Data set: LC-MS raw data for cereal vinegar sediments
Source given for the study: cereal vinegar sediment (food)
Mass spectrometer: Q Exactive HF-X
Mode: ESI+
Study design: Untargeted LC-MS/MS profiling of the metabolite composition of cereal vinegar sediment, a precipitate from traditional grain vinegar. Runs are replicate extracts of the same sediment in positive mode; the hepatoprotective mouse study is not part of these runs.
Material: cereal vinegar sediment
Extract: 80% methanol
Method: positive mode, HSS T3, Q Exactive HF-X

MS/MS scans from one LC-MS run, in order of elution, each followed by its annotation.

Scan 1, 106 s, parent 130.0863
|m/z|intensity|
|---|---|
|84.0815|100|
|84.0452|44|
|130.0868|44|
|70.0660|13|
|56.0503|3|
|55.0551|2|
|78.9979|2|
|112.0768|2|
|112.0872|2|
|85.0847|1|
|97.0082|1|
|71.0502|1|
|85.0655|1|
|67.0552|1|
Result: Composition C6H12NO2+; not identified further. Confidence 1.00.
Fragment ions: 70.0660: C4H8N+ (C2H4O2 lost); 84.0452: C4H6NO+ (C2H6O lost); 84.0815: C5H10N+ (CH2O2 lost); 130.0868: precursor

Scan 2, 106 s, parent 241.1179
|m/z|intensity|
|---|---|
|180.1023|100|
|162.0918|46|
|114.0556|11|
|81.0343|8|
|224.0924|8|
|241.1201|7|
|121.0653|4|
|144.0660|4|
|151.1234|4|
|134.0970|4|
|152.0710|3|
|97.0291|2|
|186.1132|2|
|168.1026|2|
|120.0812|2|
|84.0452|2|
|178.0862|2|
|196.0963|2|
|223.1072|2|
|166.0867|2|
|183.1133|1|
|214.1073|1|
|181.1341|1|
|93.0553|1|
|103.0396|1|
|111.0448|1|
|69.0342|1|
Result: Composition C11H17N2O4+; not identified further. Confidence 0.99.
Fragment ions: 81.0343: C5H5O+; 114.0556: C5H8NO2+; 121.0653: C8H9O+; 144.0660: C6H10NO3+ (C5H7NO lost); 151.1234: C9H15N2+ (C2H2O4 lost); 162.0918: C10H12NO+ (CH5NO3 lost); 180.1023: C10H14NO2+ (CH3NO2 lost); 224.0924: C11H14NO4+ (NH3 lost); 241.1201: precursor

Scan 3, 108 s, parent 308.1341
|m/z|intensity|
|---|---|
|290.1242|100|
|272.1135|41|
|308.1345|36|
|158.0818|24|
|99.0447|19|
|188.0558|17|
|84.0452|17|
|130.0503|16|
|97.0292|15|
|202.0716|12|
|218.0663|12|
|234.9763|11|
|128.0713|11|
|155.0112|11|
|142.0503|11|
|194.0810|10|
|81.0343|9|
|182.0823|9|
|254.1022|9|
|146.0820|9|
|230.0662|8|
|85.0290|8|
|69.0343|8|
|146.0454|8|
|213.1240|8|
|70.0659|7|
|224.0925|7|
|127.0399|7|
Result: Likely formula C12H21NO8 ([M+H]+, ion C12H22NO8+). Confidence 0.82.
Fragment ions: 69.0343: C4H5O+; 70.0659: C4H8N+; 81.0343: C5H5O+; 84.0452: C4H6NO+; 85.0290: C4H5O2+; 97.0292: C5H5O2+; 99.0447: C5H7O2+; 127.0399: C6H7O3+; 128.0713: C6H10NO2+; 130.0503: C5H8NO3+; 142.0503: C6H8NO3+; 146.0454: C5H8NO4+; 146.0820: C6H12NO3+; 158.0818: C7H12NO3+; 182.0823: C9H12NO3+; 188.0558: C7H10NO5+; 202.0716: C8H12NO5+; 218.0663: C8H12NO6+ (C4H10O2 lost); 224.0925: C11H14NO4+ (CH8O4 lost); 230.0662: C9H12NO6+ (C3H10O2 lost); 272.1135: C12H18NO6+ (2 H2O lost); 290.1242: C12H20NO7+ (H2O lost); 308.1345: precursor

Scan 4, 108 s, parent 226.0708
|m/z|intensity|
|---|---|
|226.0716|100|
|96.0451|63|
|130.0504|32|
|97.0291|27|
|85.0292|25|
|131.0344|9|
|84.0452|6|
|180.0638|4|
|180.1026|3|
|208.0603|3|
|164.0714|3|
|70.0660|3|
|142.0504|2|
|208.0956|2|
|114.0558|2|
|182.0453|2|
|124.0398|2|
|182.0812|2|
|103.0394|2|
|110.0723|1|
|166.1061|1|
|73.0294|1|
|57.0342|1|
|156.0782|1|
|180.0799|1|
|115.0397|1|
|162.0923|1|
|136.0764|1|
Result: Composition C10H12NO5+; not identified further. Confidence 1.00.
Fragment ions: 70.0660: C4H8N+; 84.0452: C4H6NO+; 85.0292: C4H5O2+; 96.0451: C5H6NO+; 97.0291: C5H5O2+; 130.0504: C5H8NO3+ (C5H4O2 lost); 131.0344: C5H7O4+ (C5H5NO lost); 164.0714: C9H10NO2+ (CH2O3 lost); 226.0716: precursor

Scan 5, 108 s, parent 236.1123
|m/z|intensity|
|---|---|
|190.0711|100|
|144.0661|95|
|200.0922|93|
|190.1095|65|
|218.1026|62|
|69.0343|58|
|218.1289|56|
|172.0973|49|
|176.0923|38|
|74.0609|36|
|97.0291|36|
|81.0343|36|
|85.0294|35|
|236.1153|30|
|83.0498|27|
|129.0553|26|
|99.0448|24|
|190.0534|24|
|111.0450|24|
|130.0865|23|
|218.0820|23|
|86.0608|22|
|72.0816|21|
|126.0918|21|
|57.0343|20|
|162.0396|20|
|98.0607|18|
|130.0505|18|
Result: Likely formula C9H17NO6 ([M+H]+, ion C9H18NO6+). Confidence 0.99.
Fragment ions: 57.0343: C3H5O+; 69.0343: C4H5O+; 72.0816: C4H10N+; 74.0609: C3H8NO+; 81.0343: C5H5O+; 83.0498: C5H7O+; 85.0294: C4H5O2+; 86.0608: C4H8NO+; 97.0291: C5H5O2+; 98.0607: C5H8NO+; 99.0448: C5H7O2+; 111.0450: C6H7O2+; 126.0918: C7H12NO+; 129.0553: C6H9O3+; 130.0505: C5H8NO3+; 130.0865: C6H12NO2+; 144.0661: C6H10NO3+ (C3H8O3 lost); 162.0396: C5H8NO5+ (C4H10O lost); 172.0973: C8H14NO3+ (CH2O2 + H2O lost); 176.0923: C7H14NO4+ (C2H4O2 lost); 190.0711: C7H12NO5+ (C2H6O lost); 200.0922: C9H14NO4+ (2 H2O lost); 218.1026: C9H16NO5+ (H2O lost); 236.1153: precursor

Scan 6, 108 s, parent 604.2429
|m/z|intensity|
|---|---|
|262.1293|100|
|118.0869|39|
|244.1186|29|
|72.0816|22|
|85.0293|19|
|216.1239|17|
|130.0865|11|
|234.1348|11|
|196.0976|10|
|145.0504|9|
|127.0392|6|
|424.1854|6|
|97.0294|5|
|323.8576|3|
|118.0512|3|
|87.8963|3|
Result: Likely formula C23H41NO17 ([M+H]+, ion C23H42NO17+). Confidence 0.96.
Fragment ions: 72.0816: C4H10N+; 85.0293: C4H5O2+; 97.0294: C5H5O2+; 118.0869: C5H12NO2+; 127.0392: C6H7O3+; 130.0865: C6H12NO2+; 145.0504: C6H9O4+; 196.0976: C10H14NO3+; 216.1239: C10H18NO4+; 234.1348: C10H20NO5+; 244.1186: C11H18NO5+; 262.1293: C11H20NO6+

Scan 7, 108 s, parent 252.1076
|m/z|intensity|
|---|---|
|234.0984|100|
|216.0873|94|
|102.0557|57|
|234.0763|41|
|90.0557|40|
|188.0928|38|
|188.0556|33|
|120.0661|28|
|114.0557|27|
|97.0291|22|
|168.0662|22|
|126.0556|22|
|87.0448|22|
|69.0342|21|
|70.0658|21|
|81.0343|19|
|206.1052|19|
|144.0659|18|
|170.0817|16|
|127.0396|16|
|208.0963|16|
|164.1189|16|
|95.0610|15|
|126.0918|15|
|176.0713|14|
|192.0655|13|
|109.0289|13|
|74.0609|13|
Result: Likely formula C9H17NO7 ([M+H]+, ion C9H18NO7+). Confidence 0.98.
Fragment ions: 69.0342: C4H5O+; 70.0658: C4H8N+; 74.0609: C3H8NO+; 81.0343: C5H5O+; 87.0448: C4H7O2+; 90.0557: C3H8NO2+; 97.0291: C5H5O2+; 102.0557: C4H8NO2+; 109.0289: C6H5O2+; 114.0557: C5H8NO2+; 120.0661: C4H10NO3+; 126.0556: C6H8NO2+; 126.0918: C7H12NO+; 127.0396: C6H7O3+; 144.0659: C6H10NO3+; 168.0662: C8H10NO3+ (CH8O4 lost); 170.0817: C8H12NO3+ (CH6O4 lost); 188.0556: C7H10NO5+ (C2H8O2 lost); 188.0928: C8H14NO4+ (CH2O2 + H2O lost); 216.0873: C9H14NO5+ (2 H2O lost); 234.0984: C9H16NO6+ (H2O lost)

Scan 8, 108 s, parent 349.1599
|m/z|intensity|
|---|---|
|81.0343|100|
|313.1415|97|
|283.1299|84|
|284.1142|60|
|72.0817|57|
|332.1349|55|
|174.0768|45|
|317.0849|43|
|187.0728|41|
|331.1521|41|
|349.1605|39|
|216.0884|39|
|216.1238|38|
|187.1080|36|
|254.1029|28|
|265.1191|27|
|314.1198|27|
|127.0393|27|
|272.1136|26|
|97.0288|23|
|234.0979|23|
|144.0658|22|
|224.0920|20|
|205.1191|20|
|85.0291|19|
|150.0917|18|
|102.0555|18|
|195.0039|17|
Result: Ion formula probably C14H25N2O8+. This ion alone may not settle the call. Confidence 0.83.
Fragment ions: 72.0817: C4H10N+; 81.0343: C5H5O+; 85.0291: C4H5O2+; 97.0288: C5H5O2+; 102.0555: C4H8NO2+; 127.0393: C6H7O3+; 144.0658: C6H10NO3+; 150.0917: C9H12NO+; 174.0768: C7H12NO4+; 187.0728: C7H11N2O4+; 187.1080: C8H15N2O3+; 205.1191: C8H17N2O4+; 216.0884: C9H14NO5+; 216.1238: C10H18NO4+; 224.0920: C11H14NO4+; 234.0979: C9H16NO6+; 254.1029: C12H16NO5+ (C2H9NO3 lost); 265.1191: C13H17N2O4+ (CH8O4 lost); 272.1136: C12H18NO6+ (C2H7NO2 lost); 283.1299: C13H19N2O5+ (CH6O3 lost); 284.1142: C13H18NO6+ (CH7NO2 lost); 313.1415: C14H21N2O6+ (2 H2O lost); 331.1521: C14H23N2O7+ (H2O lost); 332.1349: C14H22NO8+ (NH3 lost); 349.1605: precursor

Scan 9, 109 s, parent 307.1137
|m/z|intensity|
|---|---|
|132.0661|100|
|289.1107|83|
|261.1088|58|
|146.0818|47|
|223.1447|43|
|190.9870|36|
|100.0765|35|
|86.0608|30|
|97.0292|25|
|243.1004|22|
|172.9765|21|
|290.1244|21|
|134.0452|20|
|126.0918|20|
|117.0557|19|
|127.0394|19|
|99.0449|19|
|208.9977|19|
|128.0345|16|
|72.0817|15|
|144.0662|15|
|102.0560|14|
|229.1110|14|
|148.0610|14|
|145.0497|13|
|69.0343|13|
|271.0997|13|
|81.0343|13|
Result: Likely formula C11H18N2O8 ([M+H]+, ion C11H19N2O8+). Confidence 0.93.
Fragment ions: 69.0343: C4H5O+; 72.0817: C4H10N+; 81.0343: C5H5O+; 86.0608: C4H8NO+; 97.0292: C5H5O2+; 99.0449: C5H7O2+; 100.0765: C5H10NO+; 102.0560: C4H8NO2+; 117.0557: C5H9O3+; 126.0918: C7H12NO+; 127.0394: C6H7O3+; 128.0345: C5H6NO3+; 132.0661: C5H10NO3+; 134.0452: C4H8NO4+; 144.0662: C6H10NO3+; 145.0497: C6H9O4+; 146.0818: C6H12NO3+; 148.0610: C5H10NO4+; 261.1088: C10H17N2O6+ (CH2O2 lost)

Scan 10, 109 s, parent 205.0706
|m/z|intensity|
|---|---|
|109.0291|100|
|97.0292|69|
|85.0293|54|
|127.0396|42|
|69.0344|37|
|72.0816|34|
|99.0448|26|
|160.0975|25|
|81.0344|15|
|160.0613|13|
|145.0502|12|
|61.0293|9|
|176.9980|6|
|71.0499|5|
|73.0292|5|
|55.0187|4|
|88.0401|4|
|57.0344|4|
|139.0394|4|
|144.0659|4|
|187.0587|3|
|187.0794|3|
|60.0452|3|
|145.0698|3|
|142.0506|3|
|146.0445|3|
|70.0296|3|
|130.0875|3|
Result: Composition C8H13O6+; not identified further. Confidence 1.00.
Fragment ions: 55.0187: C3H3O+; 61.0293: C2H5O2+; 69.0344: C4H5O+; 71.0499: C4H7O+; 73.0292: C3H5O2+; 81.0344: C5H5O+; 85.0293: C4H5O2+; 97.0292: C5H5O2+; 99.0448: C5H7O2+; 109.0291: C6H5O2+ (C2H8O4 lost); 127.0396: C6H7O3+ (C2H6O3 lost); 145.0502: C6H9O4+ (C2H4O2 lost)

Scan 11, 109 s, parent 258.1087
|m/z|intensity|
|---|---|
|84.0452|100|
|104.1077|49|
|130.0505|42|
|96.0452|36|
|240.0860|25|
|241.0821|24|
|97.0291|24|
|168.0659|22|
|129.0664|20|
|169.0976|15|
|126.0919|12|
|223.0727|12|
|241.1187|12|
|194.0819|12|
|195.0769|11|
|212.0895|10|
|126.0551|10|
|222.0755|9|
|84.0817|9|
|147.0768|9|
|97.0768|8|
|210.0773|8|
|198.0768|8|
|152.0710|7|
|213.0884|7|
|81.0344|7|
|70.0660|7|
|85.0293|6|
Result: Ion formula probably C10H16N3O5+. Confidence 0.81.
Fragment ions: 70.0660: C4H8N+; 81.0344: C5H5O+; 84.0452: C4H6NO+; 84.0817: C5H10N+; 85.0293: C4H5O2+; 96.0452: C5H6NO+; 97.0291: C5H5O2+; 97.0768: C5H9N2+; 126.0551: C6H8NO2+; 126.0919: C7H12NO+; 129.0664: C5H9N2O2+; 130.0505: C5H8NO3+; 147.0768: C5H11N2O3+; 152.0710: C8H10NO2+; 168.0659: C8H10NO3+ (C2H6N2O2 lost); 169.0976: C8H13N2O2+ (C2H3NO3 lost); 195.0769: C9H11N2O3+ (CH5NO2 lost); 198.0768: C9H12NO4+ (CH4N2O lost); 213.0884: C9H13N2O4+ (CH3NO lost); 223.0727: C10H11N2O4+ (H2O + NH3 lost); 241.0821: C10H13N2O5+ (NH3 lost)

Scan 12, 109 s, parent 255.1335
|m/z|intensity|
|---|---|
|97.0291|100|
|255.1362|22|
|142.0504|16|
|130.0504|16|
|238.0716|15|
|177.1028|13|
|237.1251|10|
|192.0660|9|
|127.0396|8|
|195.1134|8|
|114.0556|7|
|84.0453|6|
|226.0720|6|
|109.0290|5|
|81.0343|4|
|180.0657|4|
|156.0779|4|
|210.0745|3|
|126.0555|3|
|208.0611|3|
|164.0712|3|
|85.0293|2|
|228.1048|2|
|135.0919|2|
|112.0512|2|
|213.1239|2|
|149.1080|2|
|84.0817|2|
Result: Composition C12H19N2O4+; not identified further. Confidence 0.97.
Fragment ions: 81.0343: C5H5O+; 84.0453: C4H6NO+; 97.0291: C5H5O2+; 109.0290: C6H5O2+; 114.0556: C5H8NO2+; 127.0396: C6H7O3+; 130.0504: C5H8NO3+; 142.0504: C6H8NO3+; 177.1028: C10H13N2O+ (C2H6O3 lost); 180.0657: C9H10NO3+ (C3H9NO lost); 192.0660: C10H10NO3+ (C2H9NO lost); 195.1134: C10H15N2O2+ (C2H4O2 lost); 237.1251: C12H17N2O3+ (H2O lost); 255.1362: precursor

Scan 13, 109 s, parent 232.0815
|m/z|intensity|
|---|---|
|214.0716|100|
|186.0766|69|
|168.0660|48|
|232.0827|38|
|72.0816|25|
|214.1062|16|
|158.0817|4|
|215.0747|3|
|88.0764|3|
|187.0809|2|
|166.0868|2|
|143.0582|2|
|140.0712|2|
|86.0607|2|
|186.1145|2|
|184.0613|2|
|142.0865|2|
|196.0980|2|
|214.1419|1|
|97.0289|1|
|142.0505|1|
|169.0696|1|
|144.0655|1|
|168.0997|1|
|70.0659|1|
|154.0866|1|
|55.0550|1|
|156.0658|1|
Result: Composition C9H14NO6+; not identified further. Confidence 1.00.
Fragment ions: 72.0816: C4H10N+; 168.0660: C8H10NO3+ (CH2O2 + H2O lost); 186.0766: C8H12NO4+ (CH2O2 lost); 214.0716: C9H12NO5+ (H2O lost); 232.0827: precursor

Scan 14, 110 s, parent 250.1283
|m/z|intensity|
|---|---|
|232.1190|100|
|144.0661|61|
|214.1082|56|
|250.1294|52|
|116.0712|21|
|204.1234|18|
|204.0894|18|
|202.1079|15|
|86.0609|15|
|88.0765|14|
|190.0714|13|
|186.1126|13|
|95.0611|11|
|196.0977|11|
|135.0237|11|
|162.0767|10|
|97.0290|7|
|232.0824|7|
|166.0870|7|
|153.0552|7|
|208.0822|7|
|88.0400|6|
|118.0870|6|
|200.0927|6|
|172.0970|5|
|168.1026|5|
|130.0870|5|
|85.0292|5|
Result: Likely formula C10H19NO6 ([M+H]+, ion C10H20NO6+). Confidence 0.90.
Fragment ions: 85.0292: C4H5O2+; 86.0609: C4H8NO+; 88.0400: C3H6NO2+; 88.0765: C4H10NO+; 97.0290: C5H5O2+; 116.0712: C5H10NO2+; 118.0870: C5H12NO2+; 130.0870: C6H12NO2+; 144.0661: C6H10NO3+; 153.0552: C8H9O3+ (C2H11NO3 lost); 162.0767: C6H12NO4+ (C4H8O2 lost); 166.0870: C9H12NO2+ (CH8O4 lost); 168.1026: C9H14NO2+ (CH6O4 lost); 172.0970: C8H14NO3+ (C2H6O3 lost); 186.1126: C9H16NO3+ (CH2O2 + H2O lost); 190.0714: C7H12NO5+ (C3H8O lost); 196.0977: C10H14NO3+ (3 H2O lost); 200.0927: C9H14NO4+ (CH6O2 lost); 202.1079: C9H16NO4+ (CH4O2 lost); 204.1234: C9H18NO4+ (CH2O2 lost); 208.0822: C7H14NO6+ (C3H6 lost); 214.1082: C10H16NO4+ (2 H2O lost); 232.1190: C10H18NO5+ (H2O lost); 250.1294: precursor

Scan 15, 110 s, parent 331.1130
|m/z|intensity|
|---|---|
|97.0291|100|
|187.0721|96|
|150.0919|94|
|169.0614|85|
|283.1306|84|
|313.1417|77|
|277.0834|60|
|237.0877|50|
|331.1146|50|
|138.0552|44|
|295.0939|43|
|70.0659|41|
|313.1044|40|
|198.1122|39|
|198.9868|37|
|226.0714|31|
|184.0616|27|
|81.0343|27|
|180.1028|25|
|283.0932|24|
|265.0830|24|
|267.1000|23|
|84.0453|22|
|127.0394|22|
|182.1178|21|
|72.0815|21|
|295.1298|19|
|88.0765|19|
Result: Formula only (level 4): ion C13H19N2O8+; adduct uncertain.
Fragment ions: 70.0659: C4H8N+; 72.0815: C4H10N+; 81.0343: C5H5O+; 84.0453: C4H6NO+; 88.0765: C4H10NO+; 97.0291: C5H5O2+; 127.0394: C6H7O3+; 138.0552: C7H8NO2+; 150.0919: C9H12NO+; 169.0614: C7H9N2O3+; 180.1028: C10H14NO2+; 182.1178: C10H16NO2+; 184.0616: C8H10NO4+; 187.0721: C7H11N2O4+; 226.0714: C10H12NO5+; 237.0877: C11H13N2O4+ (C2H6O4 lost); 265.0830: C12H13N2O5+ (CH6O3 lost); 277.0834: C13H13N2O5+ (3 H2O lost); 283.0932: C12H15N2O6+ (CH4O2 lost); 295.0939: C13H15N2O6+ (2 H2O lost); 313.1044: C13H17N2O7+ (H2O lost); 331.1146: precursor

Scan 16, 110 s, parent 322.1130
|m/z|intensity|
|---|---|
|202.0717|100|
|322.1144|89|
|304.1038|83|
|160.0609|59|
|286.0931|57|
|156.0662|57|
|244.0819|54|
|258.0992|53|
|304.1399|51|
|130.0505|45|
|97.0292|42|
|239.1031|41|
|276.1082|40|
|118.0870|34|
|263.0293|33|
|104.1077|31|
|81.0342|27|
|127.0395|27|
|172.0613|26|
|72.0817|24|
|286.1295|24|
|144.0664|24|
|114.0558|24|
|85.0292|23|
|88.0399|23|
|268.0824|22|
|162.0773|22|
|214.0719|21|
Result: Composition C12H20NO9+; not identified further. Confidence 0.99.
Fragment ions: 72.0817: C4H10N+; 81.0342: C5H5O+; 85.0292: C4H5O2+; 88.0399: C3H6NO2+; 97.0292: C5H5O2+; 104.1077: C5H14NO+; 114.0558: C5H8NO2+; 118.0870: C5H12NO2+; 127.0395: C6H7O3+; 130.0505: C5H8NO3+; 144.0664: C6H10NO3+; 156.0662: C7H10NO3+; 160.0609: C6H10NO4+; 162.0773: C6H12NO4+; 172.0613: C7H10NO4+; 202.0717: C8H12NO5+; 214.0719: C9H12NO5+; 244.0819: C10H14NO6+ (C2H6O3 lost); 258.0992: C11H16NO6+ (CH2O2 + H2O lost); 268.0824: C12H14NO6+ (3 H2O lost); 276.1082: C11H18NO7+ (CH2O2 lost); 286.0931: C12H16NO7+ (2 H2O lost); 304.1038: C12H18NO8+ (H2O lost); 322.1144: precursor

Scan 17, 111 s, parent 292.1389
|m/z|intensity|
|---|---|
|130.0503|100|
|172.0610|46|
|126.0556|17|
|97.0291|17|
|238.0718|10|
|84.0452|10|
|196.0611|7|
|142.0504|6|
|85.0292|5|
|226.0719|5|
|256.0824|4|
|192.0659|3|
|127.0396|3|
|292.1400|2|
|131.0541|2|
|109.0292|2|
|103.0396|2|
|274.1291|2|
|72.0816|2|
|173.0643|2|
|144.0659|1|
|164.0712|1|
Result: Composition C12H22NO7+; not identified further. Confidence 0.97.
Fragment ions: 84.0452: C4H6NO+; 85.0292: C4H5O2+; 97.0291: C5H5O2+; 126.0556: C6H8NO2+; 130.0503: C5H8NO3+; 142.0504: C6H8NO3+; 172.0610: C7H10NO4+; 196.0611: C9H10NO4+ (C3H12O3 lost); 226.0719: C10H12NO5+ (C2H10O2 lost); 292.1400: precursor

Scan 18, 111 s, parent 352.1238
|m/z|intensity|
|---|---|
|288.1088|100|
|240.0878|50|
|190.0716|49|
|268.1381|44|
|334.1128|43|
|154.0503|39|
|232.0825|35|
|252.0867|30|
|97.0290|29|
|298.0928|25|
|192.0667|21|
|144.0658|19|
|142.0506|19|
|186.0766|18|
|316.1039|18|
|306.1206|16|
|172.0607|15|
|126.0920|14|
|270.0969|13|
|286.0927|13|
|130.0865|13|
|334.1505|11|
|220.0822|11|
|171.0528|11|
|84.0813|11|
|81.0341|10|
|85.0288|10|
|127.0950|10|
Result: Composition C13H22NO10+; not identified further. Confidence 1.00.
Fragment ions: 81.0341: C5H5O+; 84.0813: C5H10N+; 85.0288: C4H5O2+; 97.0290: C5H5O2+; 126.0920: C7H12NO+; 130.0865: C6H12NO2+; 142.0506: C6H8NO3+; 144.0658: C6H10NO3+; 154.0503: C7H8NO3+; 171.0528: C7H9NO4+•; 172.0607: C7H10NO4+; 186.0766: C8H12NO4+; 190.0716: C7H12NO5+; 192.0667: C10H10NO3+; 220.0822: C8H14NO6+; 232.0825: C9H14NO6+; 240.0878: C11H14NO5+; 286.0927: C12H16NO7+ (CH6O3 lost); 288.1088: C12H18NO7+ (CH2O2 + H2O lost); 298.0928: C13H16NO7+ (3 H2O lost); 306.1206: C12H20NO8+ (CH2O2 lost); 316.1039: C13H18NO8+ (2 H2O lost)

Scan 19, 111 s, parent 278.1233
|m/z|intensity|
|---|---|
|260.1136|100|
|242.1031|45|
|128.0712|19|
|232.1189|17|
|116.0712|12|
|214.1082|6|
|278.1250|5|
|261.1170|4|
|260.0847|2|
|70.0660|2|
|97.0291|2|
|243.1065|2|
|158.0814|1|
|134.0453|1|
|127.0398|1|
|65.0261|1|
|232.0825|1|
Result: Composition C11H20NO7+; not identified further. Confidence 1.00.
Fragment ions: 116.0712: C5H10NO2+; 128.0712: C6H10NO2+; 214.1082: C10H16NO4+ (CH2O2 + H2O lost); 232.1189: C10H18NO5+ (CH2O2 lost); 242.1031: C11H16NO5+ (2 H2O lost); 260.1136: C11H18NO6+ (H2O lost); 278.1250: precursor

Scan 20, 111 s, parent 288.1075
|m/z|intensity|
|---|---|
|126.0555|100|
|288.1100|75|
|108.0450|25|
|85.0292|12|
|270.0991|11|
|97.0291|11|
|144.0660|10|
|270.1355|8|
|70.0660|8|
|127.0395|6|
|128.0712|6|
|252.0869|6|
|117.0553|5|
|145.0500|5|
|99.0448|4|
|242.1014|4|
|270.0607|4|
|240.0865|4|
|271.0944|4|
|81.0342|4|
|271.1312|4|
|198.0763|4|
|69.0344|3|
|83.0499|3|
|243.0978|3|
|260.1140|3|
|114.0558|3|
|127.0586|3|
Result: Composition C12H18NO7+; not identified further. Confidence 1.00.
Fragment ions: 70.0660: C4H8N+; 85.0292: C4H5O2+; 97.0291: C5H5O2+; 99.0448: C5H7O2+; 108.0450: C6H6NO+; 117.0553: C5H9O3+; 126.0555: C6H8NO2+; 127.0395: C6H7O3+; 128.0712: C6H10NO2+; 144.0660: C6H10NO3+; 145.0500: C6H9O4+; 252.0869: C12H14NO5+ (2 H2O lost); 270.0991: C12H16NO6+ (H2O lost); 288.1100: precursor
